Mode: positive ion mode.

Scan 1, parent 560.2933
strong (>30%): 217.1189 [C9H17N2O4+] 231.0981 [C9H15N2O5+]
medium (5-30%): 203.1035 [C8H15N2O4+] 218.1210 245.1092
weak (<5%): 70.0630 86.0956 102.0520 158.0798 159.0779 183.1470 185.0908 204.1015 213.0870 232.1024 330.1990 344.1812
Result: Ion C24H42N5O10+, likely [M+H]+ of C24H41N5O10; structure open. Class: Polypeptides. Observed at 2.2 min.
Chance of each structure for C24H41N5O10 [M+H]+: 12% CCC(C)C(NC(=O)C(CCC(=O)O)NC(=O)C(N)C(C)O)C(=O)N1CCCC1C(=O)NC(C(=O)O)C(C)O (in silico); 7% CC(C)CC(NC(=O)C(CCC(=O)O)NC(=O)C(N)C(C)O)C(=O)N1CCCC1C(=O)NC(C(=O)O)C(C)O (in silico); 81% not listed

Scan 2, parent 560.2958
strong (>30%): 217.1190 [C9H17N2O4+] 231.0990
medium (5-30%): 203.1023 [C8H15N2O4+] 218.1206 232.1015
weak (<5%): 70.0653 185.0923 199.1083 204.1075 211.1414 245.1169 330.1974
Result: Ion C24H42N5O10+, likely [M+H]+ of C24H41N5O10; structure open. Class: Polypeptides. Observed at 2.2 min.
Chance of each structure for C24H41N5O10 [M+H]+: 12% CCC(C)C(NC(=O)C(CCC(=O)O)NC(=O)C(N)C(C)O)C(=O)N1CCCC1C(=O)NC(C(=O)O)C(C)O (in silico); 7% CC(C)CC(NC(=O)C(CCC(=O)O)NC(=O)C(N)C(C)O)C(=O)N1CCCC1C(=O)NC(C(=O)O)C(C)O (in silico); 81% not listed

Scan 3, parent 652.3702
strong (>30%): 314.1711
medium (5-30%): 86.0980 [C5H12N+] 181.0966 [C9H13N2O2+] 208.1077 [C10H14N3O2+] 211.1425 217.1169 [C9H17N2O4+] 226.1176 [C10H16N3O3+] 276.1702 [C15H22N3O2+] 315.1739 322.1770 339.2023 427.2580 634.3537 [C30H48N7O8+ (loss of H2O)]
weak (<5%): 180.1104 195.1172 198.1190 207.0967 209.0967 [C15H13O+] 277.1807 294.1823 321.1963 [C21H25N2O+] 340.2034 391.2353 428.2601 436.2506 635.3583 652.3760
Result: Ion C30H50N7O9+, likely [M+H]+ of C30H49N7O9; structure open. Class: Polypeptides. Observed at 2.2 min.
Chance of each structure for C30H49N7O9 [M+H]+: 16% CC(C)CC(NC(=O)C1CCCN1C(=O)C(N)CCC(N)=O)C(=O)N1CCCC1C(=O)N1CCCC1C(=O)NC(C(=O)O)C(C)O (in silico); 84% not listed

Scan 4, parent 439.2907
strong (>30%): 183.1481 [C10H19N2O+] 211.1428 [C11H19N2O2+] 229.1536 [C11H21N2O3+] 326.2074 [C16H28N3O4+]
medium (5-30%): 70.0646 [C4H8N+] 86.0983 [C5H12N+] 116.0619 126.0538 [C6H8NO2+] 157.1305 169.1276 184.1506 195.1130 [C10H15N2O2+] 213.1260 226.1544 [C11H20N3O2+] 327.2160 415.1084
weak (<5%): 84.0768 107.0764 129.1010 [C6H13N2O+] 158.0827 168.0601 [C3H10N3O5+] 181.0597 199.1399 201.1193 212.1631 230.1269 235.1443 244.1746 246.1306 251.1519 284.1166 324.2290 [C17H30N3O3+] 337.2302 342.2384 350.2080 437.2115
Result: Ion C22H39N4O5+, likely [M+H]+ of C22H38N4O5; structure open. Class: Polypeptides. Observed at 2.5 min.
Chance of each structure for C22H38N4O5 [M+H]+: 9% CC(C)CC(N)C(=O)N1CCCC1C(=O)N1CCCC1C(=O)NC(CC(C)C)C(=O)O; 7% CCC(C)C(N)C(=O)N1CCCC1C(=O)N1CCCC1C(=O)NC(CC(C)C)C(=O)O (in silico); 4% CCC(C)C(NC(=O)C1CCCN1C(=O)C1CCCN1C(=O)C(N)CC(C)C)C(=O)O (in silico); 4% CCC(C)C(N)C(=O)N1CCCC1C(=O)N1CCCC1C(=O)NC(C(=O)O)C(C)CC (in silico); 76% not listed

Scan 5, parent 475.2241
strong (>30%): 229.1551 [C11H21N2O3+]
medium (5-30%): 171.0779 [C7H11N2O3+] 219.0782 230.1560
weak (<5%): 70.0667 [C4H8N+] 153.0677 154.0518 183.1491 [C10H19N2O+] 220.0835
Result: Composition C20H35N4O7S+; not identified further. Observed at 2.5 min.

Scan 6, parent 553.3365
strong (>30%): 212.1015 229.1534 [C11H21N2O3+]
medium (5-30%): 70.0677 183.1450 184.1063 195.0763 [C9H11N2O3+] 211.1445 [C11H19N2O2+] 230.1561 239.1355 [C7H19N4O5+] 308.1559 [C10H22N5O6+] 309.1443 [C15H21N2O5+] 325.1851 326.1813 [C14H24N5O4+] 343.1970 440.2493 553.3335 [C26H45N6O7+ (precursor)]
weak (<5%): 86.0991 140.0906 147.1168 150.0594 167.0834 193.1351 196.0622 220.1453 [C12H18N3O+] 244.1557 245.1290 [C14H17N2O2+] 264.1319 267.1339 292.1139 297.1926 307.1790 [C15H23N4O3+] 327.1696 377.2155 422.2489 441.2562 521.3111
Result: Ion C26H45N6O7+, likely [M+H]+ of C26H44N6O7; structure open. Observed at 2.5 min.

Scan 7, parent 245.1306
strong (>30%): 120.0813 [C8H10N+] 154.0733
medium (5-30%): 70.0646 [C4H8N+] 91.0531 [C7H7+] 98.0613 [C5H8NO+] 103.0544 [C8H7+] 105.0678 121.0793 126.0851 131.0457 136.0689 141.0730 153.0645 [C7H9N2O2+ (loss of C7H8)] 155.0782 157.0905 159.0699 167.1111 172.1096 174.1290 [C12H16N+ (loss of C2HNO2)] 199.1308 200.1214 201.1326 217.1329 [C13H17N2O+ (loss of CO)] 227.1138
Result: cyclo(L-Phe-D-Pro), O=C1NC(Cc2ccccc2)C(=O)N2CCCC12 or a close isomer (C14H16N2O2, [M+H]+). Class: Carboxylic acids and derivatives. Observed at 2.5 min.
Chance of each structure: 39% cyclo(L-Phe-D-Pro), O=C1NC(Cc2ccccc2)C(=O)N2CCCC12 as [M+H]+; 3% Prolylyphenylalanine, O=C(O)C(Cc1ccccc1)NC(=O)C1CCCN1 as [M+H-H2O]+; 58% not listed

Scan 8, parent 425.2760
strong (>30%): 169.1329 [C9H17N2O+] 183.1485 [C10H19N2O+] 197.1280 [C10H17N2O2+] 211.1453 [C11H19N2O2+] 215.1384 [C10H19N2O3+]
medium (5-30%): 70.0646 [C4H8N+] 86.0991 98.0594 [C5H8NO+] 129.0976 152.0274 155.1474 170.1382 171.1202 184.1501 198.1263 [C14H16N+] 203.0966 212.1471 216.1402 229.1517 309.1443 [C15H21N2O5+] 310.2110 [C16H28N3O3+] 312.1928
weak (<5%): 147.0853 177.0682 [C14H9+] 197.0001 199.1488 [C15H19+] 226.1519 229.0389 254.1137 264.1270 269.1329 284.1642 [C18H22NO2+] 296.1606 311.2277 [C12H31N4O5+] 355.1874 404.2588
Result: Ion C21H37N4O5+, likely [M+H]+ of C21H36N4O5; structure open. Observed at 2.5 min.
Chance of each structure for C21H36N4O5 [M+H]+: 14% CC(C)CC(N)C(=O)N1CCCC1C(=O)NC(C(=O)N1CCCC1C(=O)O)C(C)C (in silico); 4% CCC(C)C(N)C(=O)N1CCCC1C(=O)NC(C(=O)N1CCCC1C(=O)O)C(C)C (in silico); 82% not listed

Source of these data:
Species: Pseudomonas aeruginosa
MS platform: microTOF LC
Run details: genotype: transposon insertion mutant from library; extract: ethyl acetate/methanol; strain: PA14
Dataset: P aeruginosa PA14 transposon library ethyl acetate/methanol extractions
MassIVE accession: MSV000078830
